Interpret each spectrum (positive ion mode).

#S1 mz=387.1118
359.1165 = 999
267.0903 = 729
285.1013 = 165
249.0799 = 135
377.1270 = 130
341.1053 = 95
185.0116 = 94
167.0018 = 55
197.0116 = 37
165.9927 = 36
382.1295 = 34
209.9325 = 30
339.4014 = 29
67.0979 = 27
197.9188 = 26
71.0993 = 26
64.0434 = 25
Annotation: Not annotated. Retention time: 407 s.

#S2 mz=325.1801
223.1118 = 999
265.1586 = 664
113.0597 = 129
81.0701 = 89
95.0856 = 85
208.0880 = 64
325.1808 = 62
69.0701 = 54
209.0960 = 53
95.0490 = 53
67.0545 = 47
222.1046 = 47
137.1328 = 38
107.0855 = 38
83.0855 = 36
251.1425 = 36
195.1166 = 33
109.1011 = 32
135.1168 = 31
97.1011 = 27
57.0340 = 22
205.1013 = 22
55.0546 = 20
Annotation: Composition C21H25O3+; not identified further. (p = 1.00). Retention time: 408 s.
Peak formulas, by exact mass: 325.1808: C21H25O3+ (precursor); 265.1586: C19H21O+ (C2H4O2 lost); 223.1118: C16H15O+; 209.0960: C15H13O+; 113.0597: C6H9O2+; 95.0856: C7H11+; 95.0490: C6H7O+; 81.0701: C6H9+; 69.0701: C5H9+; 67.0545: C5H7+

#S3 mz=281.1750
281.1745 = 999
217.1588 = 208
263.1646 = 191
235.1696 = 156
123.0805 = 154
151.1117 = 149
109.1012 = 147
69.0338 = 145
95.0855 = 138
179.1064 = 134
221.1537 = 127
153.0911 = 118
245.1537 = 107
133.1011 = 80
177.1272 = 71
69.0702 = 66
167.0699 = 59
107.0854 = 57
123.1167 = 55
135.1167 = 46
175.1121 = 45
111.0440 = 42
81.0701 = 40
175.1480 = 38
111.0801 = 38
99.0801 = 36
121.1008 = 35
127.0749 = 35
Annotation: Composition C16H25O4+; not identified further. (p = 1.00). Retention time: 409 s.
Peak formulas, by exact mass: 281.1745: C16H25O4+ (precursor); 263.1646: C16H23O3+ (H2O lost); 245.1537: C16H21O2+ (2 H2O lost); 235.1696: C15H23O2+ (CH2O2 lost); 221.1537: C14H21O2+ (C2H4O2 lost); 217.1588: C15H21O+ (CH2O2 + H2O lost); 179.1064: C11H15O2+; 177.1272: C12H17O+; 175.1480: C13H19+; 175.1121: C12H15O+; 167.0699: C9H11O3+; 153.0911: C9H13O2+; 151.1117: C10H15O+; 135.1167: C10H15+; 133.1011: C10H13+; 127.0749: C7H11O2+; 123.1167: C9H15+; 123.0805: C8H11O+; 121.1008: C9H13+; 111.0801: C7H11O+; 111.0440: C6H7O2+; 109.1012: C8H13+; 107.0854: C8H11+; 99.0801: C6H11O+; 95.0855: C7H11+; 81.0701: C6H9+; 69.0702: C5H9+; 69.0338: C4H5O+

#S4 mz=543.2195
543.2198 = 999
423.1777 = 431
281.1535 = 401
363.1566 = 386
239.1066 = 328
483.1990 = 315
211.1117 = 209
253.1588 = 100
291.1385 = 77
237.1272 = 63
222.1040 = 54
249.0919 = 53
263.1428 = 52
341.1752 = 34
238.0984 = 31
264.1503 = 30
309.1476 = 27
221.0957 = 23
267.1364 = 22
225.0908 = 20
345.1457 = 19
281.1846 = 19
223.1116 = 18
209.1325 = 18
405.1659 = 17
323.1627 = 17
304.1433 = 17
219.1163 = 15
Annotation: C27H36O10, [M+Na]+, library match (level 2). SMILES COC(=O)C1(C)C(OC(C)=O)CC(OC(C)=O)C2(C)c3c(O)cc(C(C)C)cc3C(O)C(OC(C)=O)C12. Retention time: 418 s.
Peak formulas, by exact mass: 543.2198: C27H36NaO10+ (precursor); 483.1990: C25H32NaO8+ (C2H4O2 lost); 423.1777: C23H28NaO6+; 405.1659: C23H26NaO5+; 363.1566: C21H24NaO4+; 345.1457: C21H22NaO3+; 341.1752: C21H25O4+; 323.1627: C19H24NaO3+; 309.1476: C20H21O3+; 291.1385: C20H19O2+; 281.1535: C19H21O2+; 267.1364: C16H20NaO2+; 263.1428: C19H19O+; 253.1588: C18H21O+; 249.0919: C17H13O2+; 239.1066: C16H15O2+; 237.1272: C17H17O+; 225.0908: C15H13O2+; 223.1116: C16H15O+; 222.1040: C16H14O+•; 221.0957: C16H13O+; 219.1163: C17H15+; 211.1117: C15H15O+; 209.1325: C16H17+

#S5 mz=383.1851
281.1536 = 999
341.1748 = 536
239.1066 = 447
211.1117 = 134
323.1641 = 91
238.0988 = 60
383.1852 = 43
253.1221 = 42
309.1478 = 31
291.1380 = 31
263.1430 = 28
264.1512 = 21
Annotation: Composition C23H27O5+; not identified further. (p = 0.99). Retention time: 419 s.
Peak formulas, by exact mass: 383.1852: C23H27O5+ (precursor); 341.1748: C21H25O4+ (C2H2O lost); 323.1641: C21H23O3+ (C2H4O2 lost); 281.1536: C19H21O2+; 253.1221: C17H17O2+; 239.1066: C16H15O2+; 211.1117: C15H15O+

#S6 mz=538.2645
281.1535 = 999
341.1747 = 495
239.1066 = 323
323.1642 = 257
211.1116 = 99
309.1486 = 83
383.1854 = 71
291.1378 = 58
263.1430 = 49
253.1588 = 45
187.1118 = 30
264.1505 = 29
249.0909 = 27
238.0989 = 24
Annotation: Level 2: C27H36O10 | [M+NH4]+ | C(C)(=O)OC1C(O)c2cc(C(C)C)cc(O)c2C2(C)C(OC(C)=O)CC(OC(C)=O)C(C)(C(=O)OC)C12. Retention time: 420 s.
Peak formulas, by exact mass: 341.1747: C21H25O4+; 291.1378: C20H19O2+; 281.1535: C19H21O2+; 263.1430: C19H19O+; 253.1588: C18H21O+; 249.0909: C17H13O2+; 239.1066: C16H15O2+; 211.1116: C15H15O+; 187.1118: C13H15O+

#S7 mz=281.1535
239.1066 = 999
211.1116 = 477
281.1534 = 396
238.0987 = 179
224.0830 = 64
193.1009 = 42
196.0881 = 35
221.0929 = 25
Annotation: Composition C19H21O2+; not identified further. May be an in-source fragment. (p = 0.99). Retention time: 420 s.
Peak formulas, by exact mass: 281.1534: C19H21O2+ (precursor); 239.1066: C16H15O2+ (C3H6 lost); 238.0987: C16H14O2+•; 211.1116: C15H15O+ (C4H6O lost); 193.1009: C15H13+ (C4H8O2 lost)

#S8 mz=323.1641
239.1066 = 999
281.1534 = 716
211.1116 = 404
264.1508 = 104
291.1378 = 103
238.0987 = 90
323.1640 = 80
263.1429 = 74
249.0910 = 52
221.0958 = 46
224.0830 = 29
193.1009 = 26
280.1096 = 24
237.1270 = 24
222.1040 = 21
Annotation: Ion formula probably C21H23O3+. (p = 0.87) May be an in-source fragment of S6. Retention time: 420 s.
Peak formulas, by exact mass: 323.1640: C21H23O3+ (precursor); 291.1378: C20H19O2+ (CH4O lost); 281.1534: C19H21O2+ (C2H2O lost); 264.1508: C19H20O+•; 263.1429: C19H19O+ (C2H4O2 lost); 249.0910: C17H13O2+ (C4H10O lost); 239.1066: C16H15O2+ (C5H8O lost); 221.0958: C16H13O+; 211.1116: C15H15O+

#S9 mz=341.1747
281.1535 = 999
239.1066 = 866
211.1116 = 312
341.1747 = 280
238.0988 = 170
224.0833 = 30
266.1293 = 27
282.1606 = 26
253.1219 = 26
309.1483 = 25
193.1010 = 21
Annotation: Composition C21H25O4+; not identified further. May be an in-source fragment. (p = 0.99). Retention time: 420 s.
Peak formulas, by exact mass: 341.1747: C21H25O4+ (precursor); 281.1535: C19H21O2+ (C2H4O2 lost); 239.1066: C16H15O2+; 238.0988: C16H14O2+•; 211.1116: C15H15O+

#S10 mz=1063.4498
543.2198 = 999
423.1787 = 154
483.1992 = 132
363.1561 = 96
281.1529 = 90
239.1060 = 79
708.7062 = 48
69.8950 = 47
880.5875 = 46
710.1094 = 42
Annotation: C27H36O10, [2M+Na]+, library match (level 2). SMILES COC(=O)C1(C)C(OC(C)=O)CC(OC(C)=O)C2(C)c3c(O)cc(C(C)C)cc3C(O)C(OC(C)=O)C12. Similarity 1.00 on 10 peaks. Retention time: 421 s.
Peak formulas, by exact mass: 483.1992: C25H32NaO8+; 423.1787: C23H28NaO6+; 363.1561: C21H24NaO4+; 281.1529: C19H21O2+; 239.1060: C16H15O2+

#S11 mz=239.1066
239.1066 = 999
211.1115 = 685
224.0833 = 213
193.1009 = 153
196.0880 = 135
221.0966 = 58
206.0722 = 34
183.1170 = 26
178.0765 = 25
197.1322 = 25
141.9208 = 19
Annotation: Composition C16H15O2+; not identified further. (p = 1.00). Retention time: 421 s.
Peak formulas, by exact mass: 239.1066: C16H15O2+ (precursor); 224.0833: C15H12O2+•; 221.0966: C16H13O+ (H2O lost); 211.1115: C15H15O+ (CO lost); 196.0880: C14H12O+•; 193.1009: C15H13+ (CH2O2 lost)

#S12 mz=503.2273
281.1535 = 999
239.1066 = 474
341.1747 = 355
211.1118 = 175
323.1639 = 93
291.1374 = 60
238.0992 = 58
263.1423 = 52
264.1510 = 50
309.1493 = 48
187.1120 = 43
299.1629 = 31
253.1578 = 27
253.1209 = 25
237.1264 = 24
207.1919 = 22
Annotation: C27H36O10, [M+H-H2O]+, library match (level 2). SMILES COC(=O)C1(C)C(OC(C)=O)CC(OC(C)=O)C2(C)c3c(O)cc(C(C)C)cc3C(O)C(OC(C)=O)C12. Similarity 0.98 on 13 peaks. Retention time: 421 s.
Peak formulas, by exact mass: 341.1747: C21H25O4+; 323.1639: C21H23O3+; 309.1493: C20H21O3+; 291.1374: C20H19O2+; 281.1535: C19H21O2+; 263.1423: C19H19O+; 253.1578: C18H21O+; 239.1066: C16H15O2+; 211.1118: C15H15O+; 187.1120: C13H15O+

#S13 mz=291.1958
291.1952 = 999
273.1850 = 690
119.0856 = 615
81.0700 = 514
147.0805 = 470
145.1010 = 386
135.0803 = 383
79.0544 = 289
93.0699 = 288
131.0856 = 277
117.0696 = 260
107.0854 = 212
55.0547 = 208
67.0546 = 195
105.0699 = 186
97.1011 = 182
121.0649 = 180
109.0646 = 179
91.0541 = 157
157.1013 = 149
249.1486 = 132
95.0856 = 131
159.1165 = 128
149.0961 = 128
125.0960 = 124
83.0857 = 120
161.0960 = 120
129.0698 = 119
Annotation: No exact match. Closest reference: FA 18:2;O3 ([M+H-2H2O]+ 293.2111), shifted by -2.0157 (-H2). Ion formula C18H27O3+. The formula is firmer than the structure. Retention time: 428 s.
Peak formulas, by exact mass: 291.1952: C18H27O3+ (precursor); 273.1850: C18H25O2+ (H2O lost); 161.0960: C11H13O+; 159.1165: C12H15+; 157.1013: C12H13+; 149.0961: C10H13O+; 147.0805: C10H11O+; 145.1010: C11H13+; 135.0803: C9H11O+; 131.0856: C10H11+; 129.0698: C10H9+; 125.0960: C8H13O+; 121.0649: C8H9O+; 119.0856: C9H11+; 117.0696: C9H9+; 109.0646: C7H9O+; 107.0854: C8H11+; 105.0699: C8H9+; 97.1011: C7H13+; 95.0856: C7H11+; 93.0699: C7H9+; 91.0541: C7H7+; 83.0857: C6H11+; 81.0700: C6H9+; 79.0544: C6H7+; 67.0546: C5H7+; 55.0547: C4H7+

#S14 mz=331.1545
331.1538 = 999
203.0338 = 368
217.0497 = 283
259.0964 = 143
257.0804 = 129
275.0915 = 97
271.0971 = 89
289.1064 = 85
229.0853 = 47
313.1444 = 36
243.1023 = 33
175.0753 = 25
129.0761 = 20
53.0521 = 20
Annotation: Ion C19H23O5+, likely [M+H]+ of C19H22O5; structure open. (p = 0.98). Retention time: 435 s.
Peak formulas, by exact mass: 331.1538: C19H23O5+ (precursor); 313.1444: C19H21O4+ (H2O lost); 289.1064: C16H17O5+ (C3H6 lost); 275.0915: C15H15O5+ (C4H8 lost); 271.0971: C16H15O4+ (C3H8O lost); 259.0964: C15H15O4+ (C4H8O lost); 257.0804: C15H13O4+ (C4H10O lost); 243.1023: C15H15O3+ (C4H8O2 lost); 229.0853: C14H13O3+; 217.0497: C12H9O4+; 203.0338: C11H7O4+; 175.0753: C11H11O2+

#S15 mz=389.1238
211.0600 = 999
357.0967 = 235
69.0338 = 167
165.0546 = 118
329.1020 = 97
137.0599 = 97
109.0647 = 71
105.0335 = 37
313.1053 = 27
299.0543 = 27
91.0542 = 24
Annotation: Level 2: 3-O-methylfunicone | C20H20O8 | [M+H]+ | CC=Cc1occ(C(=O)c2c(OC)cc(OC)cc2C(=O)OC)c(=O)c1OC. Retention time: 436 s.
Peak formulas, by exact mass: 357.0967: C19H17O7+ (CH4O lost); 329.1020: C18H17O6+ (C2H4O2 lost); 299.0543: C16H11O6+ (C4H10O2 lost); 211.0600: C10H11O5+; 165.0546: C9H9O3+; 137.0599: C8H9O2+; 109.0647: C7H9O+; 105.0335: C7H5O+ benzoyl; 91.0542: C7H7+; 69.0338: C4H5O+

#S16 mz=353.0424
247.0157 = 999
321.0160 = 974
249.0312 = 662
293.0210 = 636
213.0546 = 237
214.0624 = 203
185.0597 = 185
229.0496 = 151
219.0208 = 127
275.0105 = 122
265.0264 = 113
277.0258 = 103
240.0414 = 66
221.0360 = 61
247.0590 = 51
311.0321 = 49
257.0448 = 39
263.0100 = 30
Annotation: Ion C16H14ClO7+, likely [M+H]+ of C16H13ClO7; structure open. (p = 0.95). Retention time: 453 s.
Peak formulas, by exact mass: 321.0160: C15H10ClO6+ (CH4O lost); 311.0321: C14H12ClO6+ (C2H2O lost); 293.0210: C14H10ClO5+ (C2H4O2 lost); 277.0258: C14H10ClO4+ (C2H4O3 lost); 275.0105: C14H8ClO4+ (C2H6O3 lost); 265.0264: C13H10ClO4+ (C3H4O3 lost); 249.0312: C13H10ClO3+; 247.0157: C13H8ClO3+; 229.0496: C13H9O4+; 221.0360: C12H10ClO2+; 219.0208: C12H8ClO2+; 214.0624: C13H10O3+•; 213.0546: C13H9O3+; 185.0597: C12H9O2+
Structure candidates for C16H13ClO7 [M+H]+, most likely first: Chloromonilinic acid B, COC(=O)Cc1c(C(Cl)=CC(=O)O)oc2cc(C)cc(O)c2c1=O (18%); not listed (82%)

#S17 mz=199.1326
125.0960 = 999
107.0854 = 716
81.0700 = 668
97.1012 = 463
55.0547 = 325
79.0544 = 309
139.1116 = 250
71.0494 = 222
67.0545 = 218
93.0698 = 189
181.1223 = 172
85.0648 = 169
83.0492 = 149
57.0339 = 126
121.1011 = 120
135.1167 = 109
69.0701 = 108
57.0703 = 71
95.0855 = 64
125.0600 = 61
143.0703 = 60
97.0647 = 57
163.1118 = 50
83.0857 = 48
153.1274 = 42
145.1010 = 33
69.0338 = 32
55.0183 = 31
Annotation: Composition C11H19O3+; not identified further. (p = 1.00). Retention time: 454 s.
Peak formulas, by exact mass: 181.1223: C11H17O2+ (H2O lost); 163.1118: C11H15O+ (2 H2O lost); 153.1274: C10H17O+ (CH2O2 lost); 143.0703: C7H11O3+ (C4H8 lost); 139.1116: C9H15O+ (C2H4O2 lost); 135.1167: C10H15+ (CH2O2 + H2O lost); 125.0960: C8H13O+ (C3H6O2 lost); 125.0600: C7H9O2+ (C4H10O lost); 121.1011: C9H13+ (C2H6O3 lost); 107.0854: C8H11+ (C3H8O3 lost); 97.1012: C7H13+; 97.0647: C6H9O+; 95.0855: C7H11+; 93.0698: C7H9+; 85.0648: C5H9O+; 83.0857: C6H11+; 83.0492: C5H7O+; 81.0700: C6H9+; 79.0544: C6H7+; 71.0494: C4H7O+; 69.0701: C5H9+; 67.0545: C5H7+; 57.0703: C4H9+; 57.0339: C3H5O+; 55.0547: C4H7+

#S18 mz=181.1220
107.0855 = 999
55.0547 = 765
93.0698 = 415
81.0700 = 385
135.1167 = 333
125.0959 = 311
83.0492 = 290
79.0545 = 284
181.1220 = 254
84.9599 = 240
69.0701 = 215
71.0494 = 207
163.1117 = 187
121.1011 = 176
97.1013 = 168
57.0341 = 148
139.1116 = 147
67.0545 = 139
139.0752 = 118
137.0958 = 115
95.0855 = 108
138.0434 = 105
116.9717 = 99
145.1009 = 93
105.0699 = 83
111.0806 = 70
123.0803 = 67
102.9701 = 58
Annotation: Composition C11H17O2+; not identified further. (p = 1.00) May be an in-source fragment of S17. Retention time: 454 s.
Peak formulas, by exact mass: 181.1220: C11H17O2+ (precursor); 163.1117: C11H15O+ (H2O lost); 145.1009: C11H13+ (2 H2O lost); 139.1116: C9H15O+ (C2H2O lost); 139.0752: C8H11O2+ (C3H6 lost); 137.0958: C9H13O+ (C2H4O lost); 135.1167: C10H15+ (CH2O2 lost); 125.0959: C8H13O+ (C3H4O lost); 123.0803: C8H11O+ (C3H6O lost); 121.1011: C9H13+ (C2H4O2 lost); 111.0806: C7H11O+ (C4H6O lost); 107.0855: C8H11+ (C3H6O2 lost); 105.0699: C8H9+ (C3H8O2 lost); 97.1013: C7H13+ (C4H4O2 lost); 95.0855: C7H11+ (C4H6O2 lost); 93.0698: C7H9+ (C4H8O2 lost); 83.0492: C5H7O+ (C6H10O lost); 81.0700: C6H9+; 79.0545: C6H7+; 71.0494: C4H7O+; 69.0701: C5H9+; 67.0545: C5H7+; 57.0341: C3H5O+; 55.0547: C4H7+

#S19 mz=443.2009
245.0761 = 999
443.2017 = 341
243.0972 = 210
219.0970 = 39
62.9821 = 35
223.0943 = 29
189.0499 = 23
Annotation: Unknown. Retention time: 456 s.

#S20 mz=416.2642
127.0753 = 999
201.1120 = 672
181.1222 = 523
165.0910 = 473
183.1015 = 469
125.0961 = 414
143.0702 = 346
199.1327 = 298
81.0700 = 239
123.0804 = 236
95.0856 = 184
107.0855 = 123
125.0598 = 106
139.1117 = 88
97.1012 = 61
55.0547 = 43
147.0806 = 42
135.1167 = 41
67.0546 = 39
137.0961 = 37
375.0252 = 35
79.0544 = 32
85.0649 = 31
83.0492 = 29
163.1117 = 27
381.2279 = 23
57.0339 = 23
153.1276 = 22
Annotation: 2-[5-[2-[2-[5-(2-oxopropyl)oxolan-2-yl]propanoyloxy]butyl]oxolan-2-yl]propanoic acid, C21H34O7, [M+NH4]+, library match (level 2). SMILES CCC(CC1CCC(C(C)C(=O)O)O1)OC(=O)C(C)C1CCC(CC(C)=O)O1. Retention time: 456 s.
Peak formulas, by exact mass: 381.2279: C21H33O6+ (H2O + NH3 lost); 201.1120: C10H17O4+; 199.1327: C11H19O3+; 183.1015: C10H15O3+; 181.1222: C11H17O2+; 165.0910: C10H13O2+; 163.1117: C11H15O+; 153.1276: C10H17O+; 147.0806: C10H11O+; 143.0702: C7H11O3+; 139.1117: C9H15O+; 137.0961: C9H13O+; 135.1167: C10H15+; 127.0753: C7H11O2+; 125.0961: C8H13O+; 125.0598: C7H9O2+; 123.0804: C8H11O+; 107.0855: C8H11+; 97.1012: C7H13+; 95.0856: C7H11+; 85.0649: C5H9O+; 83.0492: C5H7O+; 81.0700: C6H9+; 79.0544: C6H7+; 67.0546: C5H7+; 57.0339: C3H5O+; 55.0547: C4H7+

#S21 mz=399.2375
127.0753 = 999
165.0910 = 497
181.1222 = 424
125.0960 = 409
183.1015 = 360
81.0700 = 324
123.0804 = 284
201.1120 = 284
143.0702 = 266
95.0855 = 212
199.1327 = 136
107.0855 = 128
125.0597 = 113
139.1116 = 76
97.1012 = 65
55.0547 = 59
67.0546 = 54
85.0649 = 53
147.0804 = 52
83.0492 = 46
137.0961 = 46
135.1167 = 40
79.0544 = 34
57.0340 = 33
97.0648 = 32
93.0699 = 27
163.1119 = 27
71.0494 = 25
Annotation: Neutral formula C21H34O7 ([M+H]+); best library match 2-[5-[2-[2-[5-(2-oxopropyl)oxolan-2-yl]propanoyloxy]butyl]oxolan-2-yl]propanoic acid, SMILES CCC(CC1CCC(C(C)C(=O)O)O1)OC(=O)C(C)C1CCC(CC(C)=O)O1. Retention time: 456 s.
Peak formulas, by exact mass: 201.1120: C10H17O4+; 199.1327: C11H19O3+; 183.1015: C10H15O3+; 181.1222: C11H17O2+; 165.0910: C10H13O2+; 163.1119: C11H15O+; 147.0804: C10H11O+; 143.0702: C7H11O3+; 139.1116: C9H15O+; 137.0961: C9H13O+; 135.1167: C10H15+; 127.0753: C7H11O2+; 125.0960: C8H13O+; 125.0597: C7H9O2+; 123.0804: C8H11O+; 107.0855: C8H11+; 97.1012: C7H13+; 97.0648: C6H9O+; 95.0855: C7H11+; 93.0699: C7H9+; 85.0649: C5H9O+; 83.0492: C5H7O+; 81.0700: C6H9+; 79.0544: C6H7+; 71.0494: C4H7O+; 67.0546: C5H7+; 57.0340: C3H5O+; 55.0547: C4H7+

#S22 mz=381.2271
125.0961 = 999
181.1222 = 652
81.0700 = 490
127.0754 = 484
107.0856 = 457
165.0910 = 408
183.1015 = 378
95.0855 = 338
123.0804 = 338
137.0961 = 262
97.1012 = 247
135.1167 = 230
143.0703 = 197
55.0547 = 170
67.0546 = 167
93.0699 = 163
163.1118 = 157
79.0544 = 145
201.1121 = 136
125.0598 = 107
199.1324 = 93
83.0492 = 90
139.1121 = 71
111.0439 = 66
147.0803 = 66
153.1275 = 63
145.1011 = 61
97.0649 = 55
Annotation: [M+H-H2O]+ of 2-[5-[2-[2-[5-(2-oxopropyl)oxolan-2-yl]propanoyloxy]butyl]oxolan-2-yl]propanoic acid (C21H34O7); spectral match. CCC(CC1CCC(C(C)C(=O)O)O1)OC(=O)C(C)C1CCC(CC(C)=O)O1. Retention time: 457 s.
Peak formulas, by exact mass: 201.1121: C10H17O4+; 199.1324: C11H19O3+; 183.1015: C10H15O3+; 181.1222: C11H17O2+; 165.0910: C10H13O2+; 163.1118: C11H15O+; 153.1275: C10H17O+; 147.0803: C10H11O+; 145.1011: C11H13+; 143.0703: C7H11O3+; 139.1121: C9H15O+; 137.0961: C9H13O+; 135.1167: C10H15+; 127.0754: C7H11O2+; 125.0961: C8H13O+; 125.0598: C7H9O2+; 123.0804: C8H11O+; 111.0439: C6H7O2+; 107.0856: C8H11+; 97.1012: C7H13+; 97.0649: C6H9O+; 95.0855: C7H11+; 93.0699: C7H9+; 83.0492: C5H7O+; 81.0700: C6H9+; 79.0544: C6H7+; 67.0546: C5H7+; 55.0547: C4H7+

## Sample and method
MS platform: Q Exactive
Preparation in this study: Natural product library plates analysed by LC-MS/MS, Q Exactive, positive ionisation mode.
Sample: method: Q Exactive, positive mode; material: natural product library plate
Project: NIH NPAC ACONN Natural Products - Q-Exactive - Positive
Keywords: Natural Products
Repository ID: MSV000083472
